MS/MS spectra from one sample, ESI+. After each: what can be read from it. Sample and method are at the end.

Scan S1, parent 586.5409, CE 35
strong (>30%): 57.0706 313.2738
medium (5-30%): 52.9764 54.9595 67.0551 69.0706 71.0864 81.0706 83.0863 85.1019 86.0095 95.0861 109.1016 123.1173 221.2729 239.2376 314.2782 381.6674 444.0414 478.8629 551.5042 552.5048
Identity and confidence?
Lipid: DG 16:0_16:0 (C35H68O5, [M+NH4]+). The spectrum gives chain length, not branching or attachment site. Retention 215 s.
Peak assignments: 57.0706 C4H9+; 67.0551 C5H7+; 69.0706 C5H9+; 71.0864 C5H11+; 81.0706 C6H9+; 83.0863 C6H11+; 85.1019 C6H13+; 95.0861 C7H11+; 109.1016 C8H13+; 123.1173 C9H15+; 239.2376 C16H31O+; 551.5042 C35H67O4+ (loss of H2O + NH3)

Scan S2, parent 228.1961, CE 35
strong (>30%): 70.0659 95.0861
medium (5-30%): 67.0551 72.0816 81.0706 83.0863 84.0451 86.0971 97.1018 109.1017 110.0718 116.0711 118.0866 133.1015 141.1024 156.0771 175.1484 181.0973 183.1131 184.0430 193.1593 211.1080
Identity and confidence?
Ion formula C13H26NO2+; adduct and structure open. (p = 0.99). Retention 216 s.
Peak assignments: 67.0551 C5H7+; 70.0659 C4H8N+; 72.0816 C4H10N+; 81.0706 C6H9+; 83.0863 C6H11+; 84.0451 C4H6NO+; 86.0971 C5H12N+; 95.0861 C7H11+; 97.1018 C7H13+; 109.1017 C8H13+; 116.0711 C5H10NO2+; 118.0866 C5H12NO2+; 133.1015 C10H13+ (loss of C3H13NO2); 175.1484 C13H19+ (loss of 2 H2O + NH3); 193.1593 C13H21O+ (loss of H2O + NH3)

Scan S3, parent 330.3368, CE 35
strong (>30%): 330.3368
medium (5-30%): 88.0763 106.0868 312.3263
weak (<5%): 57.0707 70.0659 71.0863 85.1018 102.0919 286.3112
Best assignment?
Level 3: related to the [M+H]+ ion of Lauryldiethanolamine, CCCCCCCCCCCCN(CCO)CCO, with +C4H8 (+56.0626 Da). So [M+H]+ of C20H43NO2. Probably C4H8 more (longer chain); the site is not known. The scaffold is a hypothesis. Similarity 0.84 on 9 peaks. Retention 217 s.
Peak assignments: 57.0707 C4H9+; 70.0659 C4H8N+; 71.0863 C5H11+; 85.1018 C6H13+; 88.0763 C4H10NO+; 102.0919 C5H12NO+; 106.0868 C4H12NO2+; 286.3112 C18H40NO+ (loss of C2H4O); 312.3263 C20H42NO+ (loss of H2O); 330.3368 C20H44NO2+ (precursor)

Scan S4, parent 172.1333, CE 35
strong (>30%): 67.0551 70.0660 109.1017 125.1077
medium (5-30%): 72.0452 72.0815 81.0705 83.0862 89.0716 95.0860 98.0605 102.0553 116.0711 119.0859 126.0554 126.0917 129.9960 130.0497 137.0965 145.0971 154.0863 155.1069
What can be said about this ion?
Ion formula C9H18NO2+; adduct and structure open. (p = 0.99). Retention 215 s.
Peak assignments: 67.0551 C5H7+; 70.0660 C4H8N+; 72.0452 C3H6NO+; 72.0815 C4H10N+; 81.0705 C6H9+ (loss of C3H9NO2); 83.0862 C6H11+ (loss of C3H7NO2); 95.0860 C7H11+ (loss of C2H7NO2); 98.0605 C5H8NO+ (loss of C4H10O); 102.0553 C4H8NO2+ (loss of C5H10); 109.1017 C8H13+ (loss of CH5NO2); 116.0711 C5H10NO2+ (loss of C4H8); 119.0859 C9H11+ (loss of 2 H2O + NH3); 126.0917 C7H12NO+ (loss of C2H6O); 137.0965 C9H13O+ (loss of H2O + NH3); 155.1069 C9H15O2+ (loss of NH3)

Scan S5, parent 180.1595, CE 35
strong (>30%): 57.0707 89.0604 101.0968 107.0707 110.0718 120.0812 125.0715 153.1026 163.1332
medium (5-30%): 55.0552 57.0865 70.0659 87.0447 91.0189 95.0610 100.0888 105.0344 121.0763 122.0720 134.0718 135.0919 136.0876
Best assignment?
Ion formula C8H22NO3+; adduct and structure open. (p = 0.94). Retention 214 s.
Peak assignments: 55.0552 C4H7+; 57.0707 C4H9+; 70.0659 C4H8N+; 87.0447 C4H7O2+ (loss of C4H15NO); 89.0604 C4H9O2+ (loss of C4H13NO); 101.0968 C6H13O+ (loss of C2H9NO2); 107.0707 C4H11O3+ (loss of C4H11N); 163.1332 C8H19O3+ (loss of NH3)

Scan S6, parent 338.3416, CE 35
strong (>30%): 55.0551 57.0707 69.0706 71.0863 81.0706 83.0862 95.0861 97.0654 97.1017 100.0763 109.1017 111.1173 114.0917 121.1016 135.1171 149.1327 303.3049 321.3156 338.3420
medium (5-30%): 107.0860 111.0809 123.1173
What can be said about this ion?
Ion formula C22H44NO+; adduct and structure open. Likely class: Fatty Acyls. (p = 1.00). Retention 213 s.
Peak assignments: 55.0551 C4H7+; 57.0707 C4H9+; 69.0706 C5H9+; 71.0863 C5H11+; 81.0706 C6H9+; 83.0862 C6H11+; 95.0861 C7H11+; 97.0654 C6H9O+; 97.1017 C7H13+; 100.0763 C5H10NO+; 107.0860 C8H11+; 109.1017 C8H13+; 111.0809 C7H11O+; 111.1173 C8H15+; 114.0917 C6H12NO+; 121.1016 C9H13+; 123.1173 C9H15+; 135.1171 C10H15+; 149.1327 C11H17+; 303.3049 C22H39+ (loss of H2O + NH3); 321.3156 C22H41O+ (loss of NH3); 338.3420 C22H44NO+ (precursor)

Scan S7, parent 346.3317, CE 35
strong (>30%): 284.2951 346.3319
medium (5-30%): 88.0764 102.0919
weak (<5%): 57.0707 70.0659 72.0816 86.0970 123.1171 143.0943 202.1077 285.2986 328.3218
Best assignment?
Ion formula C20H44NO3+; adduct and structure open. (p = 0.99). Retention 216 s.
Peak assignments: 70.0659 C4H8N+; 88.0764 C4H10NO+; 102.0919 C5H12NO+; 123.1171 C9H15+; 284.2951 C18H38NO+ (loss of C2H6O2); 328.3218 C20H42NO2+ (loss of H2O); 346.3319 C20H44NO3+ (precursor)
Possible structures (probability): 2-[2-(2-hydroxyethoxy)ethyl-tetradecylamino]ethanol, CCCCCCCCCCCCCCN(CCO)CCOCCO as [M+H]+ (0.25); Glycol stearate, CCCCCCCCCCCCCCCCCC(=O)OCCO as [M+NH4]+ (0.03); not listed (0.72)

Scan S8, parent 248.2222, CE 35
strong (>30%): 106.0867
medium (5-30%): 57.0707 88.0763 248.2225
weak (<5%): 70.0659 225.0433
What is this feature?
Ion formula C13H30NO3+; adduct and structure open. (p = 0.99). Retention 217 s.
Peak assignments: 57.0707 C4H9+; 70.0659 C4H8N+; 88.0763 C4H10NO+; 106.0867 C4H12NO2+; 248.2225 C13H30NO3+ (precursor)

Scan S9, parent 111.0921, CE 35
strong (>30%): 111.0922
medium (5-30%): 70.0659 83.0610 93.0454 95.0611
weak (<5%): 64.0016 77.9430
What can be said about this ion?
Ion formula C6H11N2+; adduct and structure open. (p = 0.99). Retention 219 s.
Peak assignments: 70.0659 C4H8N+ (loss of C2H3N); 83.0610 C4H7N2+ (loss of C2H4); 95.0611 C5H7N2+ (loss of CH4); 111.0922 C6H11N2+ (precursor)

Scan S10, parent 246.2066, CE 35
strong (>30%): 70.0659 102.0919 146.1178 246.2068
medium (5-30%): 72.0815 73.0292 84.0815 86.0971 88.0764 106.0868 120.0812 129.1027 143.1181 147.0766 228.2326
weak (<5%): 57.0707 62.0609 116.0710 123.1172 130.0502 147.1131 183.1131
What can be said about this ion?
Ion formula C13H28NO3+; adduct and structure open. (p = 0.98). Retention 215 s.
Peak assignments: 57.0707 C4H9+; 62.0609 C2H8NO+; 70.0659 C4H8N+; 72.0815 C4H10N+; 73.0292 C3H5O2+; 84.0815 C5H10N+; 86.0971 C5H12N+; 88.0764 C4H10NO+; 102.0919 C5H12NO+; 106.0868 C4H12NO2+; 116.0710 C5H10NO2+; 120.0812 C8H10N+; 123.1172 C9H15+; 146.1178 C7H16NO2+; 246.2068 C13H28NO3+ (precursor)

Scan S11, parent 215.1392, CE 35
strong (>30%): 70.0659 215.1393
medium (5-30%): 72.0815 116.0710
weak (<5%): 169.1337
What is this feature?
H-Pro-Val-OH, C10H18N2O3, [M+H]+, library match (level 2). SMILES C1CCC(C(=O)NC(C(=O)O)C(C)C)N1. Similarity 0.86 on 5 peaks. Retention 214 s.
Peak assignments: 70.0659 C4H8N+ pyrrolinium (proline/pyrrolidine immonium); 72.0815 C4H10N+ valine immonium; 116.0710 C5H10NO2+ (loss of C5H9NO); 169.1337 C9H17N2O+ (loss of CH2O2); 215.1393 C10H19N2O3+ (precursor)

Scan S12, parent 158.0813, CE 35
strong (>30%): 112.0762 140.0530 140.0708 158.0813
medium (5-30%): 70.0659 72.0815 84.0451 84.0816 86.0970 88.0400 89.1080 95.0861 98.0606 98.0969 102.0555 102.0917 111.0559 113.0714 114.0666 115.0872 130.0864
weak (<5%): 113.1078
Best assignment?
C7H12NO3+; most likely C7H11NO3 as [M+H]+. No structure assigned. (p = 0.91). Retention 214 s.
Peak assignments: 70.0659 C4H8N+ (loss of C3H4O3); 72.0815 C4H10N+ (loss of C3H2O3); 84.0451 C4H6NO+ (loss of C3H6O2); 84.0816 C5H10N+ (loss of C2H2O3); 86.0970 C5H12N+ (loss of C2O3); 88.0400 C3H6NO2+ (loss of C4H6O); 98.0606 C5H8NO+ (loss of C2H4O2); 102.0555 C4H8NO2+ (loss of C3H4O); 102.0917 C5H12NO+ (loss of C2O2); 112.0762 C6H10NO+ (loss of CH2O2); 130.0864 C6H12NO2+ (loss of CO); 140.0708 C7H10NO2+ (loss of H2O); 158.0813 C7H12NO3+ (precursor)
Possible structures for C7H11NO3 [M+H]+ (probability): N-acetylproline, CC(=O)N1CCCC1C(=O)O (0.48); not listed (0.52)

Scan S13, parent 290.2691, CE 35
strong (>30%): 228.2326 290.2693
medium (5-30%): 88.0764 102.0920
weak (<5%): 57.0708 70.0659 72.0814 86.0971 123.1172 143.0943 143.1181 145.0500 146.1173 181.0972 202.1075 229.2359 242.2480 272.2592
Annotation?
C16H36NO3+; most likely C16H35NO3 as [M+H]+. No structure assigned. (p = 0.77). Retention 221 s.
Peak assignments: 70.0659 C4H8N+; 88.0764 C4H10NO+; 102.0920 C5H12NO+; 228.2326 C14H30NO+ (loss of C2H6O2); 242.2480 C15H32NO+ (loss of CH4O2); 272.2592 C16H34NO2+ (loss of H2O); 290.2693 C16H36NO3+ (precursor)
Possible structures for C16H35NO3 [M+H]+ (probability): N,N-bis(2-hydroxyethyl)dodecan-1-amine oxide, CCCCCCCCCCCC[N+]([O-])(CCO)CCO (0.23); 2-[decyl-[2-(2-hydroxyethoxy)ethyl]amino]ethanol, CCCCCCCCCCN(CCO)CCOCCO (0.21); 1-[bis(2-hydroxyethyl)amino]dodecan-2-ol, CCCCCCCCCCC(O)CN(CCO)CCO (0.05); not listed (0.51)

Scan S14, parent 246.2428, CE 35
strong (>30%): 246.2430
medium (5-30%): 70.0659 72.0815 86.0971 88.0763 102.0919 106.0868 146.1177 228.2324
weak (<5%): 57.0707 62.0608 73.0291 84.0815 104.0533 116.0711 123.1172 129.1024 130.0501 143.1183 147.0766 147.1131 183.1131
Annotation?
Ion formula C14H32NO2+; adduct and structure open. (p = 1.00). Retention 212 s.
Peak assignments: 57.0707 C4H9+; 73.0291 C3H5O2+; 123.1172 C9H15+; 228.2324 C14H30NO+ (loss of H2O); 246.2430 C14H32NO2+ (precursor)

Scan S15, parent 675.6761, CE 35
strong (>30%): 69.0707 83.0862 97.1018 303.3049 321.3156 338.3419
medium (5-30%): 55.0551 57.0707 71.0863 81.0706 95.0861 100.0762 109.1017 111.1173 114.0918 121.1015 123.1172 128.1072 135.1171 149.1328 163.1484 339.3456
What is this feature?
Ion formula C44H87N2O2+; adduct and structure open. (p = 0.99). Retention 217 s.
Peak assignments: 55.0551 C4H7+; 57.0707 C4H9+; 69.0707 C5H9+; 71.0863 C5H11+; 81.0706 C6H9+; 83.0862 C6H11+; 95.0861 C7H11+; 97.1018 C7H13+; 100.0762 C5H10NO+; 109.1017 C8H13+; 111.1173 C8H15+; 114.0918 C6H12NO+; 121.1015 C9H13+; 123.1172 C9H15+; 128.1072 C7H14NO+; 135.1171 C10H15+; 149.1328 C11H17+; 163.1484 C12H19+; 303.3049 C22H39+; 321.3156 C22H41O+; 338.3419 C22H44NO+

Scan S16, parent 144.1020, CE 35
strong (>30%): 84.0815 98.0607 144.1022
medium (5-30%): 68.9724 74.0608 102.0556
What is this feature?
Ion formula C7H14NO2+; adduct and structure open. (p = 1.00). Retention 213 s.
Peak assignments: 74.0608 C3H8NO+ (loss of C4H6O); 84.0815 C5H10N+ (loss of C2H4O2); 98.0607 C5H8NO+ (loss of C2H6O); 102.0556 C4H8NO2+ (loss of C3H6); 144.1022 C7H14NO2+ (precursor)

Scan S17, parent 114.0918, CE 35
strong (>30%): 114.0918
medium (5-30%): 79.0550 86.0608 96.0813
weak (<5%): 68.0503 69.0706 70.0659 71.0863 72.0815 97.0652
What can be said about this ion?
Ion formula C6H12NO+; adduct and structure open. (p = 1.00). Retention 220 s.
Peak assignments: 68.0503 C4H6N+ (loss of C2H6O); 69.0706 C5H9+ (loss of CH3NO); 70.0659 C4H8N+ (loss of C2H4O); 71.0863 C5H11+ (loss of HNCO); 72.0815 C4H10N+ (loss of C2H2O); 79.0550 C6H7+ (loss of H2O + NH3); 86.0608 C4H8NO+ (loss of C2H4); 96.0813 C6H10N+ (loss of H2O); 97.0652 C6H9O+ (loss of NH3); 114.0918 C6H12NO+ (precursor)

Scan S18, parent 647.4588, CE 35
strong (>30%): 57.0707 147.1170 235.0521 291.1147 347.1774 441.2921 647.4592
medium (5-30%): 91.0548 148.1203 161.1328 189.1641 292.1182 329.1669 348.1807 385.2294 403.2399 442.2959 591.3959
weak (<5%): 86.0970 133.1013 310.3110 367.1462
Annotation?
C42H64O3P+; most likely C42H63O3P as [M+H]+. No structure assigned. Likely class: Benzene and substituted derivatives. (p = 0.94). Retention 213 s.
Peak assignments: 57.0707 C4H9+; 91.0548 C7H7+; 133.1013 C10H13+; 147.1170 C11H15+; 161.1328 C12H17+; 189.1641 C14H21+; 235.0521 C12H12O3P+; 291.1147 C16H20O3P+; 347.1774 C20H28O3P+; 367.1462 C22H24O3P+; 647.4592 C42H64O3P+ (precursor)
Possible structures for C42H63O3P [M+H]+ (probability): Irgafos 168, CC(C)(C)c1ccc(OP(Oc2ccc(C(C)(C)C)cc2C(C)(C)C)Oc2ccc(C(C)(C)C)cc2C(C)(C)C)c(C(C)(C)C)c1 (0.30); tris(3,5-ditert-butylphenyl) phosphite, CC(C)(C)c1cc(OP(Oc2cc(C(C)(C)C)cc(C(C)(C)C)c2)Oc2cc(C(C)(C)C)cc(C(C)(C)C)c2)cc(C(C)(C)C)c1 (0.07); not listed (0.63)

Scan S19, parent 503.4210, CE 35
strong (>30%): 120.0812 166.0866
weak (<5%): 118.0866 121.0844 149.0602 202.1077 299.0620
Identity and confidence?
C31H55N2O3+; most likely C31H51NO3 as [M+NH4]+. No structure assigned. (p = 0.92). Retention 214 s.
Peak assignments: 120.0812 C8H10N+; 149.0602 C9H9O2+; 166.0866 C9H12NO2+

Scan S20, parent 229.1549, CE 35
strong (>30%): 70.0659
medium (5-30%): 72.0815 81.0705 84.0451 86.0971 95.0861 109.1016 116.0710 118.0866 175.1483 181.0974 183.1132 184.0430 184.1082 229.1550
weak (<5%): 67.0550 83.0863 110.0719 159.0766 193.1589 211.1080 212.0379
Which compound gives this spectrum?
C11H21N2O3+; most likely C11H20N2O3 as [M+H]+. No structure assigned. (p = 0.99). Retention 218 s.
Peak assignments: 70.0659 C4H8N+; 72.0815 C4H10N+; 81.0705 C6H9+; 83.0863 C6H11+; 84.0451 C4H6NO+; 86.0971 C5H12N+; 95.0861 C7H11+; 109.1016 C8H13+; 116.0710 C5H10NO2+; 118.0866 C5H12NO2+; 181.0974 C9H13N2O2+ (loss of C2H8O); 183.1132 C9H15N2O2+ (loss of C2H6O); 229.1550 C11H21N2O3+ (precursor)

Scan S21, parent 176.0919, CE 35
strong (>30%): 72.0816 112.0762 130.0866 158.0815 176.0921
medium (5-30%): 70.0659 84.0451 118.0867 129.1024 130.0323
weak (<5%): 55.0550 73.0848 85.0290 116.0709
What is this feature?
C7H14NO4+; most likely C7H13NO4 as [M+H]+. No structure assigned. Likely class: Carboxylic acids and derivatives. (p = 0.99). Retention 219 s.
Peak assignments: 70.0659 C4H8N+; 72.0816 C4H10N+; 84.0451 C4H6NO+ (loss of C3H8O3); 112.0762 C6H10NO+ (loss of CH2O2 + H2O); 116.0709 C5H10NO2+ (loss of C2H4O2); 118.0867 C5H12NO2+ (loss of C2H2O2); 130.0866 C6H12NO2+ (loss of CH2O2); 158.0815 C7H12NO3+ (loss of H2O); 176.0921 C7H14NO4+ (precursor)

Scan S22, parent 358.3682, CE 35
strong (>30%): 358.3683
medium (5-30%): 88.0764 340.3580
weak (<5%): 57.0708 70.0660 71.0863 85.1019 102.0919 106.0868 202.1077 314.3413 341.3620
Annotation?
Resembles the [M+H]+ spectrum of Lauryldiethanolamine (CCCCCCCCCCCCN(CCO)CCO, m/z 274.2741); the precursor differs by +C6H12. Ion C22H48NO2+, neutral C22H47NO2. Likely change: C6H12 more (longer chain). The scaffold is a hypothesis. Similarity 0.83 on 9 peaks. Retention 220 s.
Peak assignments: 57.0708 C4H9+; 70.0660 C4H8N+; 71.0863 C5H11+; 85.1019 C6H13+; 88.0764 C4H10NO+; 102.0919 C5H12NO+; 106.0868 C4H12NO2+; 340.3580 C22H46NO+ (loss of H2O); 358.3683 C22H48NO2+ (precursor)

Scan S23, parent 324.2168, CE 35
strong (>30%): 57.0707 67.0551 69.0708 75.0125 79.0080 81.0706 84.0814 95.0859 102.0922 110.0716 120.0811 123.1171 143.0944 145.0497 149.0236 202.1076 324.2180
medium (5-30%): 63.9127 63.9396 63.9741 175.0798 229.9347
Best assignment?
Ion formula C18H30NO4+; adduct and structure open. (p = 0.96). Retention 216 s.
Peak assignments: 57.0707 C4H9+; 67.0551 C5H7+; 69.0708 C5H9+; 81.0706 C6H9+; 84.0814 C5H10N+; 95.0859 C7H11+; 102.0922 C5H12NO+; 120.0811 C8H10N+; 123.1171 C9H15+; 145.0497 C6H9O4+; 149.0236 C8H5O3+; 202.1076 C9H16NO4+; 324.2180 C18H30NO4+ (precursor)

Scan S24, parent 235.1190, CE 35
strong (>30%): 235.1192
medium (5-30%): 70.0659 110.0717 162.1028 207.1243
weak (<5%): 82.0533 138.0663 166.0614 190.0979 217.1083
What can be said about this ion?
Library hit: Cyclo(his-pro); C11H14N4O2; [M+H]+; O=C1NC(Cc2cnc[nH]2)C(=O)N2CCCC12. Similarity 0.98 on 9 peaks. Retention 211 s.
Peak assignments: 70.0659 C4H8N+; 110.0717 C5H8N3+; 138.0663 C6H8N3O+ (loss of C5H7NO); 162.1028 C9H12N3+ (loss of C2H3NO2); 166.0614 C7H8N3O2+ (loss of C4H7N); 190.0979 C10H12N3O+ (loss of CH3NO); 207.1243 C10H15N4O+ (loss of CO); 217.1083 C11H13N4O+ (loss of H2O); 235.1192 C11H15N4O2+ (precursor)

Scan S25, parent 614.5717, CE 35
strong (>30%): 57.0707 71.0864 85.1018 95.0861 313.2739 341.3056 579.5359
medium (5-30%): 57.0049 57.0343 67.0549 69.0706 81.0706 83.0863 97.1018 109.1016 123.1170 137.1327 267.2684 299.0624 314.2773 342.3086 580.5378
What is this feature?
Fragments are those of a diacylglycerol. Mass fits DG 16:0_18:0, C37H72O5, as [M+NH4]+. Retention 218 s.
Peak assignments: 57.0343 C3H5O+; 57.0707 C4H9+; 67.0549 C5H7+; 69.0706 C5H9+; 71.0864 C5H11+; 81.0706 C6H9+; 83.0863 C6H11+; 85.1018 C6H13+; 95.0861 C7H11+; 97.1018 C7H13+; 109.1016 C8H13+; 123.1170 C9H15+; 137.1327 C10H17+; 267.2684 C18H35O+; 313.2739 C19H37O3+; 341.3056 C21H41O3+; 579.5359 C37H71O4+ (loss of H2O + NH3)

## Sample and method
Sample origin: Bacteroides thetaiotaomicron
Mass spectrometer: Thermo Q-Exactive HF
Treatment: 13C-labelled inulin tracer
Time: 24 h
Material: microbial cells
Method: HILIC-HRMS
Strain: ATCC 29148
Project: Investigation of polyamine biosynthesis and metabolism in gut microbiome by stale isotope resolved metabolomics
